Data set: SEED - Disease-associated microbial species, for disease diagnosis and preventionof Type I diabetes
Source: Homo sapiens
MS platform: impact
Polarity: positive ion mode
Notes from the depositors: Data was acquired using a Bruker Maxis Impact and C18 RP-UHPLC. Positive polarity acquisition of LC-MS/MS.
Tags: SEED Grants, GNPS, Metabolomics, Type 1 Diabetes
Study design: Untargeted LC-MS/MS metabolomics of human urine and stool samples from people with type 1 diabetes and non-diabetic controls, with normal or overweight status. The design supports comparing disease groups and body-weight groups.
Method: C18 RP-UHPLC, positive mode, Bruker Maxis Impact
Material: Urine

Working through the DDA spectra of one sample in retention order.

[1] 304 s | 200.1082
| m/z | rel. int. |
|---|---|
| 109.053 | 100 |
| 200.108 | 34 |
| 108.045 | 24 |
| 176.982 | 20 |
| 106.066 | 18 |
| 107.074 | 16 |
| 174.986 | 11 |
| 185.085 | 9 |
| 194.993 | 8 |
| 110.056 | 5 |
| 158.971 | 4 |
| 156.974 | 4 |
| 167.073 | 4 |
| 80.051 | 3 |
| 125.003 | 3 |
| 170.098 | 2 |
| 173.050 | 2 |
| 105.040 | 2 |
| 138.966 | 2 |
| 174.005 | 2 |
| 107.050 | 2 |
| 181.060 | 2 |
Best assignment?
Ion C13H14NO+, likely [M+H]+ of C13H13NO; structure open. (p = 0.96).
Assigned peaks: 106.066: C7H8N+; 108.045: C6H6NO+; 200.108: C13H14NO+ precursor

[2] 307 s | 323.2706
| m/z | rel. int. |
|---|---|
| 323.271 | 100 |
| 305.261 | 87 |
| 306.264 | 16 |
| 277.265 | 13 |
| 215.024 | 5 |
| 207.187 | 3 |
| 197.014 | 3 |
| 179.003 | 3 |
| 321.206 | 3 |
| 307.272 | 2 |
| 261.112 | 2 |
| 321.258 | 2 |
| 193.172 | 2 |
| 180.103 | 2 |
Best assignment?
Ion C19H35N2O2+, likely [M+H]+ of C19H34N2O2; structure open. (p = 0.77).
Assigned peaks: 277.265: C18H33N2+; 305.261: C19H33N2O+; 323.271: C19H35N2O2+ precursor

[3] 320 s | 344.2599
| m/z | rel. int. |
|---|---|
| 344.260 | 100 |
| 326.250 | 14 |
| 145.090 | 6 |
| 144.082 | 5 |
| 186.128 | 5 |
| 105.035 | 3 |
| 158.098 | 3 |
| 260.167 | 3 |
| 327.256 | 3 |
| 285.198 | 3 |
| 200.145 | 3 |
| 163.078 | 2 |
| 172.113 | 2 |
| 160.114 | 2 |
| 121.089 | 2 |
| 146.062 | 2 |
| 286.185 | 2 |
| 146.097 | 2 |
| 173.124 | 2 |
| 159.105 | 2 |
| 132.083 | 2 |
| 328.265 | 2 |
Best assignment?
Tentative composition C22H34NO2+. (p = 0.66).
Assigned peaks: 105.035: C7H5O+; 144.082: C10H10N+; 146.097: C10H12N+; 158.098: C11H12N+; 172.113: C12H14N+; 186.128: C13H16N+; 200.145: C14H18N+; 260.167: C16H22NO2+; 326.250: C22H32NO+; 344.260: C22H34NO2+ precursor

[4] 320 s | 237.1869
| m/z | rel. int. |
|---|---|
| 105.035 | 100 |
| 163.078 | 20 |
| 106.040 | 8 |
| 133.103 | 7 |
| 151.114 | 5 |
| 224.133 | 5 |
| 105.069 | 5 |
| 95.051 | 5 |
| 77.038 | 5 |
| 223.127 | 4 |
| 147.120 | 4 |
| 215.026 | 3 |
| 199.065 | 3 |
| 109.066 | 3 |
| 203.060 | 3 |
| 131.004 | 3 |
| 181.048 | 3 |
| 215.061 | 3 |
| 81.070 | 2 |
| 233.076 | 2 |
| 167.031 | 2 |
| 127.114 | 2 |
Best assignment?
Ion C15H25O2+, likely [M+H]+ of C15H24O2; structure open. (p = 0.91).
Assigned peaks: 77.038: C6H5+; 95.051: C6H7O+; 105.035: C7H5O+; 105.069: C8H9+; 133.103: C10H13+; 151.114: C10H15O+

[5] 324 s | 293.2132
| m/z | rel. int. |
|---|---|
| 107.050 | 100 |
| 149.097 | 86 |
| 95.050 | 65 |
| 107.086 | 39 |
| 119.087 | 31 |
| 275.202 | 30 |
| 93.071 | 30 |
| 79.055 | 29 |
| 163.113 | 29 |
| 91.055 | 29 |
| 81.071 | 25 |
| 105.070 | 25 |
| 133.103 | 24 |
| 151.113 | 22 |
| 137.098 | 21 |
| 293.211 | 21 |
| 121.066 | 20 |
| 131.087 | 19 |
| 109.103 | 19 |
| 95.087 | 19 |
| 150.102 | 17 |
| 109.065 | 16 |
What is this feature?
The ion is C18H29O3+. (p = 1.00).
Assigned peaks: 79.055: C6H7+; 81.071: C6H9+; 91.055: C7H7+; 93.071: C7H9+; 95.050: C6H7O+; 95.087: C7H11+; 105.070: C8H9+; 107.050: C7H7O+; 107.086: C8H11+; 109.065: C7H9O+; 109.103: C8H13+; 119.087: C9H11+; 121.066: C8H9O+; 131.087: C10H11+; 133.103: C10H13+; 137.098: C9H13O+; 149.097: C10H13O+; 151.113: C10H15O+; 163.113: C11H15O+; 275.202: C18H27O2+; 293.211: C18H29O3+ precursor

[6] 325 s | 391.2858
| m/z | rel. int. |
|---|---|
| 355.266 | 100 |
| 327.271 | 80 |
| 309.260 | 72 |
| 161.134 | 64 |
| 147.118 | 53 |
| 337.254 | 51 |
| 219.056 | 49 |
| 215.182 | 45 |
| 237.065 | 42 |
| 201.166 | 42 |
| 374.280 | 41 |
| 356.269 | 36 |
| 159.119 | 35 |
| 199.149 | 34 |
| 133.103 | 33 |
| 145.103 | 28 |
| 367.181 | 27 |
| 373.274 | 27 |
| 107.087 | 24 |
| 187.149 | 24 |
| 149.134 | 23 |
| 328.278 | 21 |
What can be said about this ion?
Level 3: C24H38O4 | [M+H]+ | 12-Ketolithocholic acid or isomer | CC(CCC(=O)O)C1CCC2C3CCC4CC(O)CCC4(C)C3CC(=O)C12C.
Assigned peaks: 107.087: C8H11+; 133.103: C10H13+; 147.118: C11H15+; 149.134: C11H17+; 161.134: C12H17+; 187.149: C14H19+; 199.149: C15H19+; 201.166: C15H21+; 215.182: C16H23+; 309.260: C23H33+; 327.271: C23H35O+; 337.254: C24H33O+; 355.266: C24H35O2+; 373.274: C24H37O3+

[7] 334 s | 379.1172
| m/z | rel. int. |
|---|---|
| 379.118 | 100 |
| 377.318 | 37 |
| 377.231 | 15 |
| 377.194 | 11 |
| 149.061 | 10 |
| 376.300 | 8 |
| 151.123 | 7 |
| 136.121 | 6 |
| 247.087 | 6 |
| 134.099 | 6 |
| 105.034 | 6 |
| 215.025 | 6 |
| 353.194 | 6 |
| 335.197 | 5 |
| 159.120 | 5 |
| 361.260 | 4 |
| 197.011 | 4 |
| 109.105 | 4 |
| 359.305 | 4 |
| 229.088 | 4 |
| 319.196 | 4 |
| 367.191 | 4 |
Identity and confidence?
No confident match or formula.

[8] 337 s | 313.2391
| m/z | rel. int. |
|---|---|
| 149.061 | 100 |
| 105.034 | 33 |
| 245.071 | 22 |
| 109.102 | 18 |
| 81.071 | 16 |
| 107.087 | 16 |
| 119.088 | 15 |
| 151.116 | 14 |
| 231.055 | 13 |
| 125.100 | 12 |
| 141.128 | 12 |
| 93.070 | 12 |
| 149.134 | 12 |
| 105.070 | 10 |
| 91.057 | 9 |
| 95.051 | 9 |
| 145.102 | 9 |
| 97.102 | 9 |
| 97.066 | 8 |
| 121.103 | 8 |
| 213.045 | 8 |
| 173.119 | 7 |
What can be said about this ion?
The ion is C18H33O4+. (p = 0.98).
Assigned peaks: 81.071: C6H9+; 93.070: C7H9+; 95.051: C6H7O+; 97.066: C6H9O+; 97.102: C7H13+; 105.034: C7H5O+; 105.070: C8H9+; 107.087: C8H11+; 109.102: C8H13+; 141.128: C9H17O+; 145.102: C11H13+; 149.061: C9H9O2+; 149.134: C11H17+; 173.119: C9H17O3+

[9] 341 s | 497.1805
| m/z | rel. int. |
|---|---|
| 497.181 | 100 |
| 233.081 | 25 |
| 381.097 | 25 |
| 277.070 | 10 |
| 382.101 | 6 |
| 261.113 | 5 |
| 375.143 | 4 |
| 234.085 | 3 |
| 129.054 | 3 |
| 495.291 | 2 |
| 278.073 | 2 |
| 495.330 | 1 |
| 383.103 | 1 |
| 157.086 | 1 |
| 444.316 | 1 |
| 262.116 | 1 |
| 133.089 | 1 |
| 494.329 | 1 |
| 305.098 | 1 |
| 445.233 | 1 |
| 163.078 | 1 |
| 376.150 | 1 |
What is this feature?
Ion C25H30NaO9+, likely [M+Na]+ of C25H30O9; structure open. Class: Benzene and substituted derivatives. (p = 0.90).
Assigned peaks: 381.097: C19H18NaO7+; 497.181: C25H30NaO9+ precursor

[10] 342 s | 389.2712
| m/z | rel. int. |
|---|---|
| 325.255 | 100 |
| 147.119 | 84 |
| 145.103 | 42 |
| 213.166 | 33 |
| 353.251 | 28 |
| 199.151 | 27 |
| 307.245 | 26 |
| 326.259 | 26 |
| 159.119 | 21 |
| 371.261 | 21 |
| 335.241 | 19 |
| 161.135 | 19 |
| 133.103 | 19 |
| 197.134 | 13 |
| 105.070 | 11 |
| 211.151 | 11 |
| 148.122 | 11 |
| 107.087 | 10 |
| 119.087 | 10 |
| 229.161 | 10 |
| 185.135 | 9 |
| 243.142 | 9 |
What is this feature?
The ion is C24H37O4+. (p = 1.00).
Assigned peaks: 105.070: C8H9+; 107.087: C8H11+; 119.087: C9H11+; 133.103: C10H13+; 145.103: C11H13+; 147.119: C11H15+; 159.119: C12H15+; 185.135: C14H17+; 197.134: C15H17+; 211.151: C16H19+; 213.166: C16H21+; 229.161: C16H21O+; 307.245: C23H31+; 325.255: C23H33O+; 335.241: C24H31O+; 353.251: C24H33O2+; 371.261: C24H35O3+

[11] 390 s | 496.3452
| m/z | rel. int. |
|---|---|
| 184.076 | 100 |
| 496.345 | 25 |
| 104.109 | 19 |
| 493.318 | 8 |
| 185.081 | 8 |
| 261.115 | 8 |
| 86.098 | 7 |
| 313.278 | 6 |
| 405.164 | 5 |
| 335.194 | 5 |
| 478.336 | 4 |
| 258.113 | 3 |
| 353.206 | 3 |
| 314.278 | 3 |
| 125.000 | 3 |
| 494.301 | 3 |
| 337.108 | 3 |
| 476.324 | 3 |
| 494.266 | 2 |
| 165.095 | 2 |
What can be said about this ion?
The ion is C24H51NO7P+. (p = 0.99).
Assigned peaks: 86.098: C5H12N+; 104.109: C5H14NO+; 184.076: C12H10NO+; 496.345: C24H51NO7P+ precursor
